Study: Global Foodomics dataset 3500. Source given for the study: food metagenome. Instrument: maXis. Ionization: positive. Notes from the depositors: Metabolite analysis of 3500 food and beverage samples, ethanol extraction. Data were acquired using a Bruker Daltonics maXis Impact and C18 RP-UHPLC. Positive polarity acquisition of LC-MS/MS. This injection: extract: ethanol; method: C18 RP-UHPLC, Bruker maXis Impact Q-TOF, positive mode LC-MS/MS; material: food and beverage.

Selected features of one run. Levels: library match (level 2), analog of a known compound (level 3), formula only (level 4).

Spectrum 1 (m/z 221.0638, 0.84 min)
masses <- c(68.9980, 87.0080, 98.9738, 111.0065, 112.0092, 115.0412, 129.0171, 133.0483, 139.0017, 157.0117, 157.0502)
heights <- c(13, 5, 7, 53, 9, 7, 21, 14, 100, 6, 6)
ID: C8H13O7+; most likely C8H12O7 as [M+H]+. No structure assigned. Likely class: Carboxylic acids and derivatives. Confidence 1.00.
Ranked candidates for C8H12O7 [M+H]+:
  0.40 2-(2-ethoxy-2-oxoethyl)-2-hydroxybutanedioic acid, CCOC(=O)CC(O)(CC(=O)O)C(=O)O
  0.04 Citronensauredimethylester, COC(=O)CC(O)(CC(=O)OC)C(=O)O
  0.03 3-ethoxycarbonyl-3-hydroxypentanedioic acid, CCOC(=O)C(O)(CC(=O)O)CC(=O)O
  0.53 not listed
Assigned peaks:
  157.0117 C6H5O5+ (C2H8O2 lost)
  133.0483 C5H9O4+ (C3H4O3 lost)
  129.0171 C5H5O4+ (C3H8O3 lost)
  111.0065 C5H3O3+
  87.0080 C3H3O3+
  68.9980 C3HO2+

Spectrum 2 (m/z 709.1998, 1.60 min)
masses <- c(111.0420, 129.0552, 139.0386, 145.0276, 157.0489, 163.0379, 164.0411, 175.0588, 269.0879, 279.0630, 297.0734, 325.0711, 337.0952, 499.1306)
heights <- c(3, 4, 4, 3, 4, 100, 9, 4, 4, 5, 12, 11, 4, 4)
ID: C32H37O18+; most likely C32H36O18 as [M+H]+. No structure assigned. Confidence 0.91.
Assigned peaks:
  297.0734 C17H13O5+
  279.0630 C17H11O4+
  175.0588 C7H11O5+
  163.0379 C9H7O3+
  157.0489 C7H9O4+
  129.0552 C6H9O3+

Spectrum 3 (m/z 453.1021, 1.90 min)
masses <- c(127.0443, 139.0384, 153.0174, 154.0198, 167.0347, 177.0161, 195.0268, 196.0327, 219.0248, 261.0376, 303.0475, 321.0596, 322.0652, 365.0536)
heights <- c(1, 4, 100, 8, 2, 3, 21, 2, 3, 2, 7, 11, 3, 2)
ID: C20H21O12+; most likely C20H20O12 as [M+H]+. No structure assigned. Confidence 0.99.
Ranked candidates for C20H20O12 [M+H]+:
  0.10 O=C1c2c(O)cc(O)cc2OC(c2cc(O)c(O)c(O)c2)C1OC1OC(CO)C(O)C1O (in silico)
  0.09 O=C1c2c(O)cc(O)cc2OC(c2cc(O)c(O)c(O)c2)C1OC1OCC(O)C(O)C1O
  0.07 O=C1c2c(O)cc(OC3OCC(O)C(O)C3O)cc2OC(c2cc(O)c(O)c(O)c2)C1O (in silico)
  0.74 not listed
Assigned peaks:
  321.0596 C15H13O8+
  303.0475 C15H11O7+
  195.0268 C9H7O5+
  153.0174 C7H5O4+
  139.0384 C7H7O3+

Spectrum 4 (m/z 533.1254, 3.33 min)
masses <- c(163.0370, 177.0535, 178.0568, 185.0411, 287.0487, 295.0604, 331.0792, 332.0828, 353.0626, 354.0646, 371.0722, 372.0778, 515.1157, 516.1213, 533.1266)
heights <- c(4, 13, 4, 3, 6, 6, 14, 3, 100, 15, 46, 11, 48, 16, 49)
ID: C23H26NaO13+; most likely C23H26O13 as [M+Na]+. No structure assigned. Confidence 0.98.
Assigned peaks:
  533.1266 precursor
  515.1157 C23H24NaO12+ (H2O lost)
  353.0626 C17H14NaO7+
  177.0535 C10H9O3+

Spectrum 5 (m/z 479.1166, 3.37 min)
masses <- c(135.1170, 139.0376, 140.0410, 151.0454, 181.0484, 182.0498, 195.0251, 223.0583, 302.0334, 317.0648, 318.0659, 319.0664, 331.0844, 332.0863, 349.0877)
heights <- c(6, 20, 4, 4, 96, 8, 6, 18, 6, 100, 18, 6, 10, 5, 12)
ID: Composition C22H23O12+; not identified further. Confidence 0.99.
Assigned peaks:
  349.0877 C17H17O8+
  317.0648 C16H13O7+
  223.0583 C11H11O5+
  181.0484 C9H9O4+
  139.0376 C7H7O3+
  135.1170 C10H15+

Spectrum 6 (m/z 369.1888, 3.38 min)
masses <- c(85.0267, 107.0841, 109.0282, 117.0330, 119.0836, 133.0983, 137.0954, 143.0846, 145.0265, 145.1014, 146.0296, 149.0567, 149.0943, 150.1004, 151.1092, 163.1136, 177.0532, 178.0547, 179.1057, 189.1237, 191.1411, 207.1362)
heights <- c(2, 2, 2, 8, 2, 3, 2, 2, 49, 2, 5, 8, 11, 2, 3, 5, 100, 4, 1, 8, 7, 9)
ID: C19H29O7+; most likely C19H28O7 as [M+H]+. No structure assigned. Likely class: Cinnamic acids and derivatives. Confidence 0.96.
Assigned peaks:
  207.1362 C13H19O2+
  191.1411 C13H19O+
  177.0532 C10H9O3+
  149.0943 C10H13O+
  145.0265 C9H5O2+
  117.0330 C8H5O+

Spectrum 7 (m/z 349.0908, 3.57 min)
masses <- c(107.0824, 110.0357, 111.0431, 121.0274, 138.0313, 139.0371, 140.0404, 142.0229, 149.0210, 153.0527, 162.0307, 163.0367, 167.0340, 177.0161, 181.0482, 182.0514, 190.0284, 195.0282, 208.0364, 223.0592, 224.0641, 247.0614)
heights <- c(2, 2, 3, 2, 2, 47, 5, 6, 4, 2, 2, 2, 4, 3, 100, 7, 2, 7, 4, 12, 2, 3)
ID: C17H17O8+; most likely C17H16O8 as [M+H]+. No structure assigned. Likely class: Flavonoids. Confidence 0.98.
Ranked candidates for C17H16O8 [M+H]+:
  0.10 2-(4-hydroxy-3,5-dimethoxyphenyl)chromene-2,3,5,7-tetrol, COc1cc(C2(O)Oc3cc(O)cc(O)c3C=C2O)cc(OC)c1O
  0.03 COc1cc(OC)c2c(c1)OC(c1cc(O)c(O)c(O)c1)C(O)C2=O
  0.87 not listed
Assigned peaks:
  223.0592 C11H11O5+
  195.0282 C9H7O5+
  181.0482 C9H9O4+
  139.0371 C7H7O3+

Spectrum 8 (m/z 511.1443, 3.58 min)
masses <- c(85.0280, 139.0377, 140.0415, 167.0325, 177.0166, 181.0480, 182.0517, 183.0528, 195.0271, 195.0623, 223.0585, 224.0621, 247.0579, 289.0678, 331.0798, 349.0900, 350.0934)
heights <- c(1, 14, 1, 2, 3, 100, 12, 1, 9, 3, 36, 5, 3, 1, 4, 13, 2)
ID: C23H27O13+; most likely C23H26O13 as [M+H]+. No structure assigned. Confidence 0.99.
Ranked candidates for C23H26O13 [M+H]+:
  0.10 COc1cc(C(=O)C(=Cc2c(O)cc(O)cc2O)OC2OC(CO)C(O)C(O)C2O)cc(OC)c1O
  0.90 not listed
Assigned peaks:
  349.0900 C17H17O8+
  331.0798 C17H15O7+
  223.0585 C11H11O5+
  195.0271 C9H7O5+
  181.0480 C9H9O4+
  139.0377 C7H7O3+

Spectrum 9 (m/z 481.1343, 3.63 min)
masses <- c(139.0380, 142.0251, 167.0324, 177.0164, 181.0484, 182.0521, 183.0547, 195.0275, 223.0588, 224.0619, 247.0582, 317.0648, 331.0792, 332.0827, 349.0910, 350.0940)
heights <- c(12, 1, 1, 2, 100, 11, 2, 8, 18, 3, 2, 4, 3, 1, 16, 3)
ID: C22H25O12+; most likely C22H24O12 as [M+H]+. No structure assigned. Confidence 0.99.
Assigned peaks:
  349.0910 C17H17O8+
  223.0588 C11H11O5+
  195.0275 C9H7O5+
  181.0484 C9H9O4+
  139.0380 C7H7O3+

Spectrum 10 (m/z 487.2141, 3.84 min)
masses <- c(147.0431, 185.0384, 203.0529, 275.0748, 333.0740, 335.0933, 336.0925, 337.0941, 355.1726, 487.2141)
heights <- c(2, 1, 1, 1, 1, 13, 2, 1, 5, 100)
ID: C21H36NaO11+; most likely C21H36O11 as [M+Na]+. No structure assigned. Confidence 0.97.
Assigned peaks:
  487.2141 precursor
  333.0740 C11H18NaO10+
  275.0748 C11H15O8+
  147.0431 C9H7O2+

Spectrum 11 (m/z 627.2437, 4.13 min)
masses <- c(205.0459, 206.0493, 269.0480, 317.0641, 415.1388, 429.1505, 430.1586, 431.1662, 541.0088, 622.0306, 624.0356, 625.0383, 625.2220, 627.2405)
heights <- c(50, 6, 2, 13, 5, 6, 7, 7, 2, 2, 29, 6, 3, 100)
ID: C31H40NaO12+; most likely C31H40O12 as [M+Na]+. No structure assigned. Likely class: Dibenzylbutane lignans. Confidence 0.91.
Ranked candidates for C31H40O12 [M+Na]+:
  0.16 COc1cc(C(O)C(CO)Oc2c(OC)cc(C(O)C(CO)Oc3ccc(CCCO)cc3OC)cc2OC)ccc1O (in silico)
  0.15 COc1cc(C(O)C(CO)Oc2ccc(C(O)C(CO)Oc3c(OC)cc(CCCO)cc3OC)cc2OC)ccc1O
  0.69 not listed
Assigned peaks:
  627.2405 precursor
  415.1388 C22H23O8+

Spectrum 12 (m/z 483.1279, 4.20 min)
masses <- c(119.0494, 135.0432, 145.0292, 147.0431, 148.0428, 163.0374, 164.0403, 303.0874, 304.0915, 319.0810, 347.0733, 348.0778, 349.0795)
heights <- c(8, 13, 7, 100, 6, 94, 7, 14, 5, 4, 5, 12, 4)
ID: Composition C25H23O10+; not identified further. Confidence 1.00.
Assigned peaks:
  347.0733 C17H15O8+
  303.0874 C16H15O6+
  163.0374 C9H7O3+
  147.0431 C9H7O2+
  135.0432 C8H7O2+
  119.0494 C8H7O+

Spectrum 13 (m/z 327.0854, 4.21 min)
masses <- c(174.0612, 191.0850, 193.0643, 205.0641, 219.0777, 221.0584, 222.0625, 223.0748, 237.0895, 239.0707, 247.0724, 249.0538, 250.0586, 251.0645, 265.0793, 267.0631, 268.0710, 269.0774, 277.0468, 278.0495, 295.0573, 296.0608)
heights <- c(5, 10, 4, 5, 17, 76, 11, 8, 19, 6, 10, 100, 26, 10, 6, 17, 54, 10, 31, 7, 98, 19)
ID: C18H15O6+; most likely C18H14O6 as [M+H]+. No structure assigned. Likely class: Naphthalenes. Confidence 0.98.
Ranked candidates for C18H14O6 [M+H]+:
  0.15 COC(=O)c1cc(-c2ccc(O)c(O)c2)c2cc(O)c(O)cc2c1 (in silico)
  0.03 COC(=O)c1ccc2cc(C=Cc3ccc(O)c(O)c3)oc2c1O
  0.82 not listed
Assigned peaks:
  295.0573 C17H11O5+ (CH4O lost)
  277.0468 C17H9O4+ (CH6O2 lost)
  269.0774 C16H13O4+ (C2H2O2 lost)
  267.0631 C16H11O4+ (C2H4O2 lost)
  249.0538 C16H9O3+ (C2H6O3 lost)
  247.0724 C17H11O2+ (CH4O4 lost)
  239.0707 C15H11O3+ (C3H4O3 lost)
  237.0895 C16H13O2+ (C2H2O4 lost)
  223.0748 C15H11O2+
  221.0584 C15H9O2+
  219.0777 C16H11O+
  205.0641 C15H9O+
  193.0643 C14H9O+
  191.0850 C15H11+

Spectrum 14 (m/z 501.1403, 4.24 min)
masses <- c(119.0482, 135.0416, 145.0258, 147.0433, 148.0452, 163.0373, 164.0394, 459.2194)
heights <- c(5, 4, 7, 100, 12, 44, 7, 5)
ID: C25H25O11+; most likely C25H24O11 as [M+H]+. No structure assigned. Likely class: Organooxygen compounds. Confidence 0.99.
Ranked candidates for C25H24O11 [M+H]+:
  0.06 O=C(C=Cc1ccc(O)c(O)c1)OC1CC(O)(C(=O)O)CC(O)C1OC(=O)C=Cc1ccc(O)cc1
  0.06 O=C(C=Cc1cccc(O)c1)OC1CC(O)(C(=O)O)CC(O)C1OC(=O)C=Cc1ccc(O)c(O)c1
  0.88 not listed
Assigned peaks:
  163.0373 C9H7O3+
  147.0433 C9H7O2+
  145.0258 C9H5O2+
  135.0416 C8H7O2+
  119.0482 C8H7O+

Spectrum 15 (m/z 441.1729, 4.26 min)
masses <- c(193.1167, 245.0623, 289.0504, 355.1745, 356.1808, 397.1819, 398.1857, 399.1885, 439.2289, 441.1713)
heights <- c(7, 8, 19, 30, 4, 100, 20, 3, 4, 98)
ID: C19H30NaO10+; most likely C19H30O10 as [M+Na]+. No structure assigned. Confidence 0.92.
Assigned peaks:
  441.1713 precursor
  397.1819 C18H30NaO8+ (CO2 lost)
  355.1745 C18H27O7+ (CH3NaO3 lost)
  193.1167 C10H18NaO2+

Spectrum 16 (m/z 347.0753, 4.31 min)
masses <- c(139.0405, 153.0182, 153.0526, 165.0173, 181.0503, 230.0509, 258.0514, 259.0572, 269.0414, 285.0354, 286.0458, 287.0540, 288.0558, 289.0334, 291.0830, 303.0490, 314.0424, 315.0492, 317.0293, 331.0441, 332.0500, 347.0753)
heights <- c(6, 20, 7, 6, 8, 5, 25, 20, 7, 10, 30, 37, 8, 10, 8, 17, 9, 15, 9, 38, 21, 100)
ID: Tentative: Syringetin (C17H14O8, [M+H]+), COc1cc(-c2oc3cc(O)cc(O)c3c(=O)c2O)cc(OC)c1O, or a close isomer. Class: Flavonoids.
Assigned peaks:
  347.0753 precursor
  331.0441 C16H11O8+ (CH4 lost)
  315.0492 C16H11O7+ (CH4O lost)
  303.0490 C15H11O7+ (C2H4O lost)
  291.0830 C15H15O6+ (C2O2 lost)
  289.0334 C14H9O7+ (C3H6O lost)
  287.0540 C15H11O6+ (C2H4O2 lost)
  285.0354 C15H9O6+ (C2H6O2 lost)
  269.0414 C15H9O5+ (C2H6O3 lost)
  259.0572 C14H11O5+ (C3H4O3 lost)
  165.0173 C8H5O4+
  153.0526 C8H9O3+
  153.0182 C7H5O4+

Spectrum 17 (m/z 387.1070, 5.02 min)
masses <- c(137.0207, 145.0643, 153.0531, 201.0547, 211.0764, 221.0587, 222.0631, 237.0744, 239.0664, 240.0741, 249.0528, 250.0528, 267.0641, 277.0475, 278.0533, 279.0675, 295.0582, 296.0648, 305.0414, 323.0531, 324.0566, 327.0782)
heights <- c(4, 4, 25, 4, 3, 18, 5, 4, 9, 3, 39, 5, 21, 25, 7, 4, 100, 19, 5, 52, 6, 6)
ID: C20H19O8+; most likely C20H18O8 as [M+H]+. No structure assigned. Confidence 0.95.
Ranked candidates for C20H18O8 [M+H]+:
  0.50 COC(=O)C=Cc1cc(O)c2c(c1)C(C(=O)OC)C(c1ccc(O)c(O)c1)O2
  0.06 COC(=O)C1=Cc2cc(O)c(O)cc2C(c2ccc(O)c(O)c2)C1C(=O)OC
  0.04 COC(=O)C1c2c(C=CC(=O)O)ccc(OC)c2OC1c1ccc(O)c(O)c1
  0.40 not listed
Assigned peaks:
  323.0531 C18H11O6+ (C2H8O2 lost)
  295.0582 C17H11O5+ (C3H8O3 lost)
  277.0475 C17H9O4+
  267.0641 C16H11O4+
  249.0528 C16H9O3+
  239.0664 C15H11O3+
  237.0744 C12H13O5+
  221.0587 C15H9O2+
  153.0531 C8H9O3+

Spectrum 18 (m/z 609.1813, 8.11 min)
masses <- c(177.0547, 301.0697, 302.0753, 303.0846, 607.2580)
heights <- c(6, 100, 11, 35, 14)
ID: Composition C28H33O15+; not identified further. Likely class: Flavonoids. Confidence 1.00.
Ranked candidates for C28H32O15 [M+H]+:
  0.17 Diosmin, COc1ccc(-c2cc(=O)c3c(O)cc(OC4OC(COC5OC(C)C(O)C(O)C5O)C(O)C(O)C4O)cc3o2)cc1O
  0.83 not listed
Assigned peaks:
  303.0846 C16H15O6+
  301.0697 C16H13O6+
  177.0547 C10H9O3+
